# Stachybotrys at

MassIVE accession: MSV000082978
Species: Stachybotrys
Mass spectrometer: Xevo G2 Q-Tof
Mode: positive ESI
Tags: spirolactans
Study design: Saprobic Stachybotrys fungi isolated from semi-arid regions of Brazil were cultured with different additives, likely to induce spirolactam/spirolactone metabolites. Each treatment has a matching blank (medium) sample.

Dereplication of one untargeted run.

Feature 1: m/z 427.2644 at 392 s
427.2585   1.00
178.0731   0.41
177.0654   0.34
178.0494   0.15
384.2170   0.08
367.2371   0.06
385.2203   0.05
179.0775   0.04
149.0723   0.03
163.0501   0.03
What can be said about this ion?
C25H35N2O4+; most likely C25H34N2O4 as [M+H]+. No structure assigned.
Ranked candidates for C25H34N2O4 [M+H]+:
  CC(=O)OC1CCC23Oc4c(c(O)cc5c4CNC5=N)CC2(C)C(C)CCC3C1(C)C 0.18
  none of these 0.82
Annotated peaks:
  163.0501 C8H7N2O2+
  177.0654 C9H9N2O2+
  178.0494 C9H8NO3+
  178.0731 C9H10N2O2+•
  367.2371 C23H31N2O2+ loss of C2H4O2
  384.2170 C23H30NO4+ loss of C2H5N
  427.2585 precursor

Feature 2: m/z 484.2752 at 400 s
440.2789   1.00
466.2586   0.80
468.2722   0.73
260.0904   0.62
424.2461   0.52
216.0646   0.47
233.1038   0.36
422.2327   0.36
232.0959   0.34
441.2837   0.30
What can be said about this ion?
C28H38NO6+; most likely C28H37NO6 as [M+H]+. No structure assigned.
Annotated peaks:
  216.0646 C12H10NO3+
  232.0959 C13H14NO3+
  233.1038 C13H15NO3+•
  260.0904 C14H14NO4+
  422.2327 C26H32NO4+ loss of C2H6O2
  424.2461 C26H34NO4+ loss of C2H4O2
  440.2789 C27H38NO4+ loss of CO2
  466.2586 C28H36NO5+ loss of H2O

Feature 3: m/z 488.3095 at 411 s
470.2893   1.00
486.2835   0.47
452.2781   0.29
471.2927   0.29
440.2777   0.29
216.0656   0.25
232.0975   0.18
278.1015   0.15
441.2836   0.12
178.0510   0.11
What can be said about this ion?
C28H42NO6+; most likely C28H41NO6 as [M+H]+. No structure assigned.
Annotated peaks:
  216.0656 C12H10NO3+
  232.0975 C13H14NO3+
  278.1015 C14H16NO5+
  440.2777 C27H38NO4+ loss of CH4O2
  452.2781 C28H38NO4+ loss of 2 H2O
  470.2893 C28H40NO5+ loss of H2O

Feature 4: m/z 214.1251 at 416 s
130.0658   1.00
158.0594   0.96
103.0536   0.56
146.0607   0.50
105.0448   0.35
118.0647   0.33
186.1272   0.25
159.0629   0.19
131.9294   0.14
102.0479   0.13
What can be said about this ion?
Ion formula C14H16NO+; adduct and structure open. Class: Indoles and derivatives.
Annotated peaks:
  103.0536 C8H7+
  118.0647 C8H8N+ loss of C6H8O
  130.0658 C9H8N+ loss of C5H8O
  146.0607 C9H8NO+ loss of C5H8
  158.0594 C10H8NO+ loss of C4H8
  186.1272 C13H16N+ loss of CO

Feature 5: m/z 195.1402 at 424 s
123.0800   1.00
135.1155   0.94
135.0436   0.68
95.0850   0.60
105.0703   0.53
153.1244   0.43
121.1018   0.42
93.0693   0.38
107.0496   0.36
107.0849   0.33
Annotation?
Ion formula C12H19O2+; adduct and structure open.
Annotated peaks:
  93.0693 C7H9+
  95.0850 C7H11+
  105.0703 C8H9+ loss of C4H10O2
  107.0496 C7H7O+ loss of C5H12O
  107.0849 C8H11+ loss of C4H8O2
  121.1018 C9H13+ loss of C3H6O2
  123.0800 C8H11O+ loss of C4H8O
  135.1155 C10H15+ loss of C2H4O2

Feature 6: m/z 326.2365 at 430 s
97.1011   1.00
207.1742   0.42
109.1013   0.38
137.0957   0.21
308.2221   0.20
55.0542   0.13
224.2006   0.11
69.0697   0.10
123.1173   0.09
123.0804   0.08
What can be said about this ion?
Ion formula C18H32NO4+; adduct and structure open.
Annotated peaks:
  55.0542 C4H7+
  69.0697 C5H9+
  97.1011 C7H13+
  109.1013 C8H13+
  123.0804 C8H11O+
  123.1173 C9H15+
  137.0957 C9H13O+
  207.1742 C14H23O+
  224.2006 C14H26NO+
  308.2221 C18H30NO3+ loss of H2O

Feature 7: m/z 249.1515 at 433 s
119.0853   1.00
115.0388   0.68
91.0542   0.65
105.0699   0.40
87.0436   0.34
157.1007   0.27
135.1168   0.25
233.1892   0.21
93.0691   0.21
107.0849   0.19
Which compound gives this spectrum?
Ion formula C15H21O3+; adduct and structure open.
Annotated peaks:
  87.0436 C4H7O2+
  91.0542 C7H7+
  93.0691 C7H9+
  105.0699 C8H9+
  107.0849 C8H11+
  115.0388 C5H7O3+
  119.0853 C9H11+
  135.1168 C10H15+
  157.1007 C12H13+ loss of C3H8O3

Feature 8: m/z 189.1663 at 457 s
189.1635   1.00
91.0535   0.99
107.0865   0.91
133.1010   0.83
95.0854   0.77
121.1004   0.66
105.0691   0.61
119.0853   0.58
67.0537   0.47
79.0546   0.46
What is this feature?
Ion formula C14H21+; adduct and structure open.
Annotated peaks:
  67.0537 C5H7+
  79.0546 C6H7+
  91.0535 C7H7+ loss of C7H14
  95.0854 C7H11+ loss of C7H10
  105.0691 C8H9+ loss of C6H12
  119.0853 C9H11+ loss of C5H10
  121.1004 C9H13+ loss of C5H8
  133.1010 C10H13+ loss of C4H8
  189.1635 precursor

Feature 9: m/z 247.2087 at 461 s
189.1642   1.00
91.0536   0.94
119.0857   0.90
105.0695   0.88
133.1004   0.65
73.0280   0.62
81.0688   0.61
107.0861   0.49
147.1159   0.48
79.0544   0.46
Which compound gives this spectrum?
Ion formula C17H27O+; adduct and structure open.
Annotated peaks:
  79.0544 C6H7+
  81.0688 C6H9+
  91.0536 C7H7+
  105.0695 C8H9+
  107.0861 C8H11+
  119.0857 C9H11+
  133.1004 C10H13+
  147.1159 C11H15+
  189.1642 C14H21+ loss of C3H6O

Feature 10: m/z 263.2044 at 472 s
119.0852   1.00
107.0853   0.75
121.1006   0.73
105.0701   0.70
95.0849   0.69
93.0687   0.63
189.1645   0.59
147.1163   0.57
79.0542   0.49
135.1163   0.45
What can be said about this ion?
Ion formula C17H27O2+; adduct and structure open.
Annotated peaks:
  79.0542 C6H7+
  93.0687 C7H9+
  95.0849 C7H11+
  105.0701 C8H9+
  107.0853 C8H11+
  119.0852 C9H11+
  121.1006 C9H13+
  135.1163 C10H15+
  147.1163 C11H15+
  189.1645 C14H21+ loss of C3H6O2

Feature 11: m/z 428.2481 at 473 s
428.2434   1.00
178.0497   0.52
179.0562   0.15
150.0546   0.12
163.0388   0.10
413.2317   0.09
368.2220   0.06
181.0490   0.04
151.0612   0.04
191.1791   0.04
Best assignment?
Ion formula C25H34NO5+; adduct and structure open.
Annotated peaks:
  150.0546 C8H8NO2+
  163.0388 C9H7O3+
  178.0497 C9H8NO3+
  179.0562 C9H9NO3+•
  181.0490 C9H9O4+
  191.1791 C14H23+
  368.2220 C23H30NO3+ loss of C2H4O2
  428.2434 precursor

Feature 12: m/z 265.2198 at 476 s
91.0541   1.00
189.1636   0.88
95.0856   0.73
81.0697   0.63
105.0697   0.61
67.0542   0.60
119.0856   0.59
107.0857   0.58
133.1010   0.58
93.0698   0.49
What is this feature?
Ion formula C17H29O2+; adduct and structure open.
Annotated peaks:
  67.0542 C5H7+
  81.0697 C6H9+
  91.0541 C7H7+
  93.0698 C7H9+
  95.0856 C7H11+
  105.0697 C8H9+
  107.0857 C8H11+
  119.0856 C9H11+
  133.1010 C10H13+
  189.1636 C14H21+ loss of C3H8O2

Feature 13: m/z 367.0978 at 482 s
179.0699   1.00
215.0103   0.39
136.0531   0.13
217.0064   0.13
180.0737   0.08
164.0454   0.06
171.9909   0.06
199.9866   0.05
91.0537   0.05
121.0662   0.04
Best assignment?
C18H20ClO6+; most likely C18H19ClO6 as [M+H]+. No structure assigned.
Ranked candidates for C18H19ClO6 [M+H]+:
  COc1cc(C)c(C(=O)c2c(OC)cc(OC)c(Cl)c2O)c(OC)c1 (in silico) 0.13
  none of these 0.87
Annotated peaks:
  91.0537 C7H7+
  179.0699 C10H11O3+
  215.0103 C9H8ClO4+

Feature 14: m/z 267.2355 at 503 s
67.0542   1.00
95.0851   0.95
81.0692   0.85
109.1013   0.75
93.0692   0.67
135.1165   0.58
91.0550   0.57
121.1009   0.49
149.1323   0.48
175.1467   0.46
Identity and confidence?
Ion formula C17H31O2+; adduct and structure open.
Annotated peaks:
  67.0542 C5H7+
  81.0692 C6H9+
  91.0550 C7H7+
  93.0692 C7H9+
  95.0851 C7H11+
  109.1013 C8H13+
  121.1009 C9H13+
  135.1165 C10H15+
  149.1323 C11H17+

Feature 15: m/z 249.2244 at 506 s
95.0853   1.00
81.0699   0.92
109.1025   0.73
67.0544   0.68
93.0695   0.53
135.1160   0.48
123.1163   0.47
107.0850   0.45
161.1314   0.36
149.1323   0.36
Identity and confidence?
Ion formula C17H29O+; adduct and structure open.
Annotated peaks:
  67.0544 C5H7+
  81.0699 C6H9+
  93.0695 C7H9+
  95.0853 C7H11+
  107.0850 C8H11+
  123.1163 C9H15+
  135.1160 C10H15+
  149.1323 C11H17+
  161.1314 C12H17+ loss of C5H12O

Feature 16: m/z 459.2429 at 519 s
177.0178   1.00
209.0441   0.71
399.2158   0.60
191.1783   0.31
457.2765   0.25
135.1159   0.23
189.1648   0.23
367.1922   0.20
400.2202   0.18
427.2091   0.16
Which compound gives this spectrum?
Ion formula C26H35O7+; adduct and structure open.
Annotated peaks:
  135.1159 C10H15+
  177.0178 C9H5O4+
  191.1783 C14H23+
  209.0441 C10H9O5+
  367.1922 C23H27O4+ loss of C3H8O3
  399.2158 C24H31O5+ loss of C2H4O2
  427.2091 C25H31O6+ loss of CH4O

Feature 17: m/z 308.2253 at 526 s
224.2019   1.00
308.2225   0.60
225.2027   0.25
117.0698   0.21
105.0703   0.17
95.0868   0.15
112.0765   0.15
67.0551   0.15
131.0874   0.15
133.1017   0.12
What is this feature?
Ion formula C18H30NO3+; adduct and structure open.
Annotated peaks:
  67.0551 C5H7+
  105.0703 C8H9+
  112.0765 C6H10NO+
  117.0698 C9H9+
  133.1017 C10H13+
  224.2019 C14H26NO+ loss of C4H4O2
  308.2225 precursor

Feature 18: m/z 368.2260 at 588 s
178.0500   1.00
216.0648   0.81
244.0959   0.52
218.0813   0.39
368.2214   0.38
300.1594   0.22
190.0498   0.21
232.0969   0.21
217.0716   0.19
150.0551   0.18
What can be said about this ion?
Ion formula C23H30NO3+; adduct and structure open.
Annotated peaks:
  150.0551 C8H8NO2+
  178.0500 C9H8NO3+
  190.0498 C10H8NO3+
  216.0648 C12H10NO3+
  217.0716 C12H11NO3+•
  218.0813 C12H12NO3+
  232.0969 C13H14NO3+
  244.0959 C14H14NO3+
  300.1594 C18H22NO3+ loss of C5H8
  368.2214 precursor

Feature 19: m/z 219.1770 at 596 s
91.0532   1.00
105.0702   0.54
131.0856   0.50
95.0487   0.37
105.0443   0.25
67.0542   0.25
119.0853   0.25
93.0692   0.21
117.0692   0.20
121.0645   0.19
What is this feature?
Ion formula C15H23O+; adduct and structure open.
Annotated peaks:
  67.0542 C5H7+
  91.0532 C7H7+
  93.0692 C7H9+
  95.0487 C6H7O+
  105.0702 C8H9+
  117.0692 C9H9+
  119.0853 C9H11+
  121.0645 C8H9O+ loss of C7H14
  131.0856 C10H11+ loss of C5H12O

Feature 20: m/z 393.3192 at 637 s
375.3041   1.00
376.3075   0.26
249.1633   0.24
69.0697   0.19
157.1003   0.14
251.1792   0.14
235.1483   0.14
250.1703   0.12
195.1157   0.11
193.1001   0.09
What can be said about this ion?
Ion formula C28H41O+; adduct and structure open.
Annotated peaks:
  69.0697 C5H9+
  157.1003 C12H13+
  193.1001 C15H13+
  195.1157 C15H15+
  235.1483 C18H19+
  249.1633 C19H21+
  250.1703 C19H22+•
  251.1792 C19H23+
  375.3041 C28H39+ loss of H2O

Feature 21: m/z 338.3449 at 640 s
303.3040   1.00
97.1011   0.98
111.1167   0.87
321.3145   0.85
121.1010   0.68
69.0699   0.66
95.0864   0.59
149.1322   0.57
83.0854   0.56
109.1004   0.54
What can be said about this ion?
Ion formula C22H44NO+; adduct and structure open.
Annotated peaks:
  69.0699 C5H9+
  83.0854 C6H11+
  95.0864 C7H11+
  97.1011 C7H13+
  109.1004 C8H13+
  111.1167 C8H15+
  121.1010 C9H13+
  149.1322 C11H17+
  303.3040 C22H39+ loss of H2O + NH3
  321.3145 C22H41O+ loss of NH3

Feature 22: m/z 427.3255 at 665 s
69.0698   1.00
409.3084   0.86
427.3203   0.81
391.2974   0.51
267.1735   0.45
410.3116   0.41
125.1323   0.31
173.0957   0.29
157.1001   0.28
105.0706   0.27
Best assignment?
Ion formula C28H43O3+; adduct and structure open.
Ranked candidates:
  5,8-Epidioxyergosta-6,9(11),22-trien-3-ol, CC(C)C(C)C=CC(C)C1CCC2C34C=CC5(CC(O)CCC5(C)C3=CCC12C)OO4 as [M+H]+ 0.17
  3beta,5alpha,9alpha-trihydroxyergosta-7,22-dien-6-one, CC(C)C(C)C=CC(C)C1CCC2C3=CC(=O)C4(O)CC(O)CCC4(C)C3(O)CCC21C as [M+H-H2O]+ 0.06
  CC(C)C(C)C=CC(C)C1CCC2=C3C(=O)C4OC45CC(O)CCC5(C)C3CCC21C as [M+H]+ 0.04
  none of these 0.73
Annotated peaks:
  69.0698 C5H9+
  105.0706 C8H9+
  125.1323 C9H17+
  157.1001 C12H13+
  173.0957 C12H13O+
  267.1735 C19H23O+
  391.2974 C28H39O+ loss of 2 H2O
  409.3084 C28H41O2+ loss of H2O
  427.3203 precursor

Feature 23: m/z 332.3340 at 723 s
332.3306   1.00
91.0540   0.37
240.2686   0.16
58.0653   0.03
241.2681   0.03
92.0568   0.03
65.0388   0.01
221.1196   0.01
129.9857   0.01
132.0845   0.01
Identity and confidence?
[M]+ of C23H42N: Benzyl-dimethyl-tetradecylammonium, CCCCCCCCCCCCCC[N+](C)(C)Cc1ccccc1, or an isomer much like it.
Ranked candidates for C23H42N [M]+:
  Benzyl-dimethyl-tetradecylammonium, CCCCCCCCCCCCCC[N+](C)(C)Cc1ccccc1 0.96
  none of these 0.04
Annotated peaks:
  58.0653 C3H8N+
  91.0540 C7H7+
  240.2686 C16H34N+ loss of C7H8
  332.3306 precursor
